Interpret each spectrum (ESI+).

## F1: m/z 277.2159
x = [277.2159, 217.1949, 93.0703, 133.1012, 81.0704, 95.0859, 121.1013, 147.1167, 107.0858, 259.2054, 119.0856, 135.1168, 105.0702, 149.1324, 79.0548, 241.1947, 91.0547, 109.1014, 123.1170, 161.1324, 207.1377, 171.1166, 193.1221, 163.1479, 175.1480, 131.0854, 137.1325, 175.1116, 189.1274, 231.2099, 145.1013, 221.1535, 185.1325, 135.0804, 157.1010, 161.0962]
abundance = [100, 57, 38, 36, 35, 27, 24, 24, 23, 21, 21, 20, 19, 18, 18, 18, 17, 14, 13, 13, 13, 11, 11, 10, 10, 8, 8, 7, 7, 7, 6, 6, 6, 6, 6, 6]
label = ["C18H29O2+ precursor", "C16H25+", "C7H9+", "C10H13+", "C6H9+", "C7H11+", "C9H13+", "C11H15+", "C8H11+", "C18H27O+", "C9H11+", "C10H15+", "C8H9+", "C11H17+", "C6H7+", "C18H25+", "C7H7+", "C8H13+", "C9H15+", "C12H17+", "C13H19O2+", "", "C12H17O2+", "C12H19+", "C13H19+", "C10H11+", "C10H17+", "C12H15O+", "C13H17O+", "C17H27+", "C11H13+", "C14H21O2+", "", "C9H11O+", "", "C11H13O+"]
Assignment: Composition C18H29O2+; not identified further. Class: Fatty Acyls. RT 6.6 min.

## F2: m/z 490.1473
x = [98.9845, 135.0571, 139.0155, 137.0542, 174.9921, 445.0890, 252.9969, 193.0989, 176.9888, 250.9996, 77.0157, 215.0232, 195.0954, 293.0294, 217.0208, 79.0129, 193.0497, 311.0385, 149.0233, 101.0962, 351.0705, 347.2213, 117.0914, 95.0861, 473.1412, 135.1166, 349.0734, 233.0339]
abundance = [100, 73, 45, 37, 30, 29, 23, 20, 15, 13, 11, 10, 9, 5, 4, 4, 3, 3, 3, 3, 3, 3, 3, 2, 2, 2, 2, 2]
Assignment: No annotation. RT 6.6 min.

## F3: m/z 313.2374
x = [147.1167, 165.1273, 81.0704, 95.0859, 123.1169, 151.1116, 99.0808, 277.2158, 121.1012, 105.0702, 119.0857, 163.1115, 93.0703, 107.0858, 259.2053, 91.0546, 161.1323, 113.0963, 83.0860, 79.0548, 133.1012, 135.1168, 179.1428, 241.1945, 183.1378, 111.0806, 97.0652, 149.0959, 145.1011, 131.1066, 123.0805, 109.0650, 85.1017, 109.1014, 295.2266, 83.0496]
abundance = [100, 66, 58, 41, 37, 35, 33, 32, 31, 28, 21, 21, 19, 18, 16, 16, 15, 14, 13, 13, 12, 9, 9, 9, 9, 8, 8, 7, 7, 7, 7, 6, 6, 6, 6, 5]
label = ["C11H15+", "C11H17O+", "C6H9+", "C7H11+", "C9H15+", "C10H15O+", "C6H11O+", "C18H29O2+", "C9H13+", "C8H9+", "C9H11+", "C11H15O+", "C7H9+", "C8H11+", "C18H27O+", "C7H7+", "C12H17+", "C7H13O+", "C6H11+", "C6H7+", "C10H13+", "C10H15+", "C12H19O+", "C18H25+", "", "C7H11O+", "C6H9O+", "C10H13O+", "C11H13+", "", "C8H11O+", "C7H9O+", "C6H13+", "C8H13+", "C18H31O3+", "C5H7O+"]
Assignment: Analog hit: FA 18:2;O3 | [M+H-H2O]+ | delta +2.0157 | +H2. Ion formula C18H33O4+. The scaffold is a hypothesis. RT 6.6 min.

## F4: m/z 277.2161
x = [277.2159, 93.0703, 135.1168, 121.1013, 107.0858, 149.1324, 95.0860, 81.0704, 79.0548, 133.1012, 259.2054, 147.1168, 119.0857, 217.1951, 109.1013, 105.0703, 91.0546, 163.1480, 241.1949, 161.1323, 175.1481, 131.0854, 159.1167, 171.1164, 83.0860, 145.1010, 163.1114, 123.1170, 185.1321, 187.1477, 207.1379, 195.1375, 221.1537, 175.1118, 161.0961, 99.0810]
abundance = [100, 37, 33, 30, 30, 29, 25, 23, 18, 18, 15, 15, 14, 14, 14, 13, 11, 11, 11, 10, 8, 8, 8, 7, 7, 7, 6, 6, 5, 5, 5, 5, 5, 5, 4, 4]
label = ["C18H29O2+ precursor", "C7H9+", "C10H15+", "C9H13+", "C8H11+", "C11H17+", "C7H11+", "C6H9+", "C6H7+", "C10H13+", "C18H27O+", "C11H15+", "C9H11+", "C16H25+", "C8H13+", "C8H9+", "C7H7+", "C12H19+", "C18H25+", "C12H17+", "C13H19+", "C10H11+", "C12H15+", "", "C6H11+", "C11H13+", "C11H15O+", "C9H15+", "", "C14H19+", "C13H19O2+", "C12H19O2+", "C14H21O2+", "C12H15O+", "C11H13O+", "C6H11O+"]
Assignment: Composition C18H29O2+; not identified further. RT 6.6 min.

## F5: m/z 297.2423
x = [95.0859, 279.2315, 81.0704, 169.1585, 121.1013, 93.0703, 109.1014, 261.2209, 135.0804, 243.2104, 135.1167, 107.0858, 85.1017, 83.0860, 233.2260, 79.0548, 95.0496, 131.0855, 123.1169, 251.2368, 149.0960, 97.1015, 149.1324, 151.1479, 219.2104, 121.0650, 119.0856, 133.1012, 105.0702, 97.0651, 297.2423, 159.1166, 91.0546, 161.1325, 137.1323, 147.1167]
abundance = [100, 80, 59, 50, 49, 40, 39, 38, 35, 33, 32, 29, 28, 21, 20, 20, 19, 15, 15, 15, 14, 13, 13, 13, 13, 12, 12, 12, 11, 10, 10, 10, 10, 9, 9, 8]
label = ["C7H11+", "C18H31O2+", "C6H9+", "C11H21O+", "C9H13+", "C7H9+", "C8H13+", "C18H29O+", "C9H11O+", "C18H27+", "C10H15+", "C8H11+", "C6H13+", "C6H11+", "C17H29+", "C6H7+", "C6H7O+", "C10H11+", "C9H15+", "C17H31O+", "C10H13O+", "C7H13+", "C11H17+", "C11H19+", "C16H27+", "C8H9O+", "C9H11+", "C10H13+", "C8H9+", "C6H9O+", "C18H33O3+ precursor", "C12H15+", "C7H7+", "C12H17+", "C10H17+", "C11H15+"]
Assignment: Composition C18H33O3+; not identified further. RT 6.7 min.

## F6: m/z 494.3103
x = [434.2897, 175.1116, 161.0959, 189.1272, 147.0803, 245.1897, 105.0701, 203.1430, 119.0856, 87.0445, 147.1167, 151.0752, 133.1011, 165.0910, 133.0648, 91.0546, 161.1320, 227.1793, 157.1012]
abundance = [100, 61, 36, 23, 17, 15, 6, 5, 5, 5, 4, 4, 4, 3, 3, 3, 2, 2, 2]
label = ["C25H40NO5+", "C12H15O+", "C11H13O+", "C13H17O+", "C10H11O+", "C17H25O+", "C8H9+", "C14H19O+", "C9H11+", "C4H7O2+", "C11H15+", "", "", "", "", "", "", "", ""]
Assignment: Composition C27H44NO7+; not identified further. RT 6.7 min.

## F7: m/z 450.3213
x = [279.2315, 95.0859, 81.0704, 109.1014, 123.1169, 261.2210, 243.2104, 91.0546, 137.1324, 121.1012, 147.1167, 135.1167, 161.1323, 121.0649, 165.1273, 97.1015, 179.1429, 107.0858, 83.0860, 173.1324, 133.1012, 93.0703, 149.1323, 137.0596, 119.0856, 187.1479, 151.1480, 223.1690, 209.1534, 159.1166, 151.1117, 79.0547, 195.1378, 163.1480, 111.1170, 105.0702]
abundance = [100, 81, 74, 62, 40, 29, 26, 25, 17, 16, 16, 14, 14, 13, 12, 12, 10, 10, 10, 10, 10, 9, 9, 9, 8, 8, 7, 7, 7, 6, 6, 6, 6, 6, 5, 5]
label = ["C18H31O2+", "C7H11+", "C6H9+", "C8H13+", "C9H15+", "C18H29O+", "C18H27+", "C7H7+", "C10H17+", "C9H13+", "C11H15+", "C10H15+", "C12H17+", "C8H9O+", "C11H17O+", "C7H13+", "C12H19O+", "C8H11+", "C6H11+", "C13H17+", "C10H13+", "C7H9+", "C11H17+", "C8H9O2+", "C9H11+", "C14H19+", "C11H19+", "C14H23O2+", "C13H21O2+", "C12H15+", "C10H15O+", "C6H7+", "C12H19O2+", "C12H19+", "C8H15+", "C8H9+"]
Assignment: Composition C26H44NO5+; not identified further. Class: Fatty Acyls. RT 6.7 min.

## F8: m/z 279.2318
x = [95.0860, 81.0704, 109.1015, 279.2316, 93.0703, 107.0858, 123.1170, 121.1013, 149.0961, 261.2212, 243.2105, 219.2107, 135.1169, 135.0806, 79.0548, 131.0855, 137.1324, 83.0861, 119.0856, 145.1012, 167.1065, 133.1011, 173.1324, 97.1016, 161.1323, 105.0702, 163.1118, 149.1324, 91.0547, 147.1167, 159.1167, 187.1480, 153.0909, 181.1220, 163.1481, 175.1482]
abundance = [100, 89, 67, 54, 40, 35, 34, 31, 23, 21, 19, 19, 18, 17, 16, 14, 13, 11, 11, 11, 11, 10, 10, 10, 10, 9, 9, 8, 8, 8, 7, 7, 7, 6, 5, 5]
label = ["C7H11+", "C6H9+", "C8H13+", "C18H31O2+ precursor", "C7H9+", "C8H11+", "C9H15+", "C9H13+", "C10H13O+", "C18H29O+", "C18H27+", "C16H27+", "C10H15+", "C9H11O+", "C6H7+", "C10H11+", "C10H17+", "C6H11+", "C9H11+", "C11H13+", "C10H15O2+", "C10H13+", "", "C7H13+", "C12H17+", "C8H9+", "C11H15O+", "C11H17+", "C7H7+", "C11H15+", "", "", "C9H13O2+", "C11H17O2+", "C12H19+", "C13H19+"]
Assignment: Composition C18H31O2+; not identified further. Class: Fatty Acyls. RT 6.7 min.

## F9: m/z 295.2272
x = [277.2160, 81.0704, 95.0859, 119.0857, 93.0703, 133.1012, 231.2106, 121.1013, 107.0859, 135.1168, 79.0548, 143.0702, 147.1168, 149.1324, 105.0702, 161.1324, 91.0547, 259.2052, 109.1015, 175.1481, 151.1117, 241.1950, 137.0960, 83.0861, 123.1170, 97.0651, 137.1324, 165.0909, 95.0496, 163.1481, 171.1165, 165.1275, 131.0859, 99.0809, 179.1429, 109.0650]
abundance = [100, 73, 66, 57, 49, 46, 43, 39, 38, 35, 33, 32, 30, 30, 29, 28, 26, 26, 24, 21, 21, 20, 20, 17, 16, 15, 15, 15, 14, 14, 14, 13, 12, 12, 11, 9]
label = ["C18H29O2+", "C6H9+", "C7H11+", "C9H11+", "C7H9+", "C10H13+", "C17H27+", "C9H13+", "C8H11+", "C10H15+", "C6H7+", "C7H11O3+", "C11H15+", "C11H17+", "C8H9+", "C12H17+", "C7H7+", "C18H27O+", "C8H13+", "C13H19+", "C10H15O+", "C18H25+", "C9H13O+", "C6H11+", "C9H15+", "C6H9O+", "C10H17+", "C10H13O2+", "C6H7O+", "C12H19+", "", "C11H17O+", "C10H11+", "C6H11O+", "C12H19O+", "C7H9O+"]
Assignment: Composition C18H31O3+; not identified further. RT 6.8 min.

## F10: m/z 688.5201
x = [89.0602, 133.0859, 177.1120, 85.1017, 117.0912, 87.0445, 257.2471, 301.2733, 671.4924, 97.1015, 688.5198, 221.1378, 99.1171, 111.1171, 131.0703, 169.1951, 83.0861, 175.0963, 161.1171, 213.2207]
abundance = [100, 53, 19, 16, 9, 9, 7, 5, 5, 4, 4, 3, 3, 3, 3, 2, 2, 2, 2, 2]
label = ["C4H9O2+", "C6H13O3+", "C8H17O4+", "C6H13+", "C6H13O2+", "C4H7O2+", "C16H33O2+", "C18H37O3+", "C34H71O12+", "C7H13+", "C34H74NO12+ precursor", "C10H21O5+", "C7H15+", "C8H15+", "C6H11O3+", "C12H25+", "C6H11+", "C8H15O4+", "C8H17O3+", "C14H29O+"]
Assignment: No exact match. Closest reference: Polidocanol, CCCCCCCCCCCCOCCOCCOCCOCCOCCOCCOCCOCCOCCO ([M+NH4]+ 600.4681), shifted by +88.0524 (+C4H8O2). Ion C34H74NO12+, neutral C34H70O12. The link is tentative. RT 6.9 min.

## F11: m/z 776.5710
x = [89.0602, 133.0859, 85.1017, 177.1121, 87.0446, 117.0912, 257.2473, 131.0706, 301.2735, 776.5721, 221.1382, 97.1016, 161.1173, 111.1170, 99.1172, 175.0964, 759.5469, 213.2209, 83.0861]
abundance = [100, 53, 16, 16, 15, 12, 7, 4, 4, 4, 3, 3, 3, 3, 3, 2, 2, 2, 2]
label = ["C4H9O2+", "C6H13O3+", "C6H13+", "C8H17O4+", "C4H7O2+", "C6H13O2+", "C16H33O2+", "C6H11O3+", "", "C38H82NO14+ precursor", "", "", "", "", "", "", "", "", ""]
Assignment: Likely formula C38H78O14 ([M+NH4]+, ion C38H82NO14+). Class: Organooxygen compounds. RT 6.9 min.
Chance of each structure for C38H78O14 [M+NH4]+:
- CCCCCCCCCCCCOCCOCCOCCOCCOCCOCCOCCOCCOCCOCCOCCOCCOCCO (30%)
- none of these (70%)

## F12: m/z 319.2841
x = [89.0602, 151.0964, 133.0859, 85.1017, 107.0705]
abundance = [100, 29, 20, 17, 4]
label = ["", "C6H15O4+", "", "C6H13+", "C4H11O3+"]
Assignment: Putatively Triethylene Glycol Monododecyl Ether (C18H38O4, [M+H]+): CCCCCCCCCCCCOCCOCCOCCO Chain, branch and double-bond positions are not determined. RT 7.0 min.

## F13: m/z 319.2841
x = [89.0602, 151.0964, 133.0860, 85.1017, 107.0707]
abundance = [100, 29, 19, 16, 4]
label = ["", "C6H15O4+", "", "C6H13+", "C4H11O3+"]
Assignment: [M+H]+, C18H38O4, C(CCCCCC)CCCCCOCCOCCOCCO, Triethylene Glycol Monododecyl Ether [level 2] Chain isomers are possible. RT 7.1 min.

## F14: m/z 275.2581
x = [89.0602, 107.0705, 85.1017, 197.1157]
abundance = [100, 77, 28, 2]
label = ["", "C4H11O3+", "C6H13+", ""]
Assignment: Composition C16H35O3+; not identified further. Class: Organooxygen compounds. RT 7.1 min.

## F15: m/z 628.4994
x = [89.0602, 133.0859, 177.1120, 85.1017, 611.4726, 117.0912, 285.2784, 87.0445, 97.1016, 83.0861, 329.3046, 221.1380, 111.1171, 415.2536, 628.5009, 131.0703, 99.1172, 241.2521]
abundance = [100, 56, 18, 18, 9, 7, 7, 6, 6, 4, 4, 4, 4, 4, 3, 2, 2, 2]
label = ["C4H9O2+", "C6H13O3+", "C8H17O4+", "C6H13+", "C32H67O10+", "C6H13O2+", "C18H37O2+", "C4H7O2+", "C7H13+", "C6H11+", "C20H41O3+", "C10H21O5+", "C8H15+", "C18H39O10+", "C32H70NO10+ precursor", "C6H11O3+", "C7H15+", "C16H33O+"]
Assignment: Level 3: related to the [M+NH4]+ ion of Polidocanol, CCCCCCCCCCCCOCCOCCOCCOCCOCCOCCOCCOCCOCCO, with +C2H4 (+28.0313 Da). Ion C32H70NO10+, neutral C32H66O10. Most simply C2H4 more (chain two carbons longer, or two methyls), position undetermined. RT 7.2 min.

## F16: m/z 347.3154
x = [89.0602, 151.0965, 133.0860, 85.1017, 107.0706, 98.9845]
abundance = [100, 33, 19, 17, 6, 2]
label = ["", "C6H15O4+", "", "C6H13+", "C4H11O3+", ""]
Assignment: Composition C20H43O4+; not identified further. Class: Organooxygen compounds. RT 7.4 min.

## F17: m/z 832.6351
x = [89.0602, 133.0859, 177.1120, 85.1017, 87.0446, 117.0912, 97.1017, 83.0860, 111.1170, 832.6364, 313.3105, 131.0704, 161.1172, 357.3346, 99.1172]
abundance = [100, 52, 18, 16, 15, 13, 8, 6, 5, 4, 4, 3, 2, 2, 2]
label = ["C4H9O2+", "C6H13O3+", "C8H17O4+", "C6H13+", "C4H7O2+", "C6H13O2+", "C7H13+", "C6H11+", "C8H15+", "C42H90NO14+ precursor", "", "", "", "", ""]
Assignment: Likely formula C42H86O14 ([M+NH4]+, ion C42H90NO14+). Class: Organooxygen compounds. RT 7.7 min.
Chance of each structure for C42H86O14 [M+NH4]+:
- CCCCCCCCCCCCCCCCOCCOCCOCCOCCOCCOCCOCCOCCOCCOCCOCCOCCOCCO (30%)
- none of these (70%)

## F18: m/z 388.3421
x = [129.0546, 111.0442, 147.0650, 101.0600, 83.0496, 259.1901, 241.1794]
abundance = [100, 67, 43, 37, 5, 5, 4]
label = ["C6H9O3+", "C6H7O2+", "C6H11O4+", "C5H9O2+", "C5H7O+", "C14H27O4+", ""]
Assignment: Composition C22H46NO4+; not identified further. Class: Fatty Acyls. RT 7.8 min.

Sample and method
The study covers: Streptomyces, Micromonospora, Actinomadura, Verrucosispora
Mass spectrometer: Q Exactive
This injection: method: Q Exactive, C18, positive mode; extract: ethyl acetate; strain: PTE-013; medium: medium A1; time: 7 days; material: bacterial culture crude extract
Project: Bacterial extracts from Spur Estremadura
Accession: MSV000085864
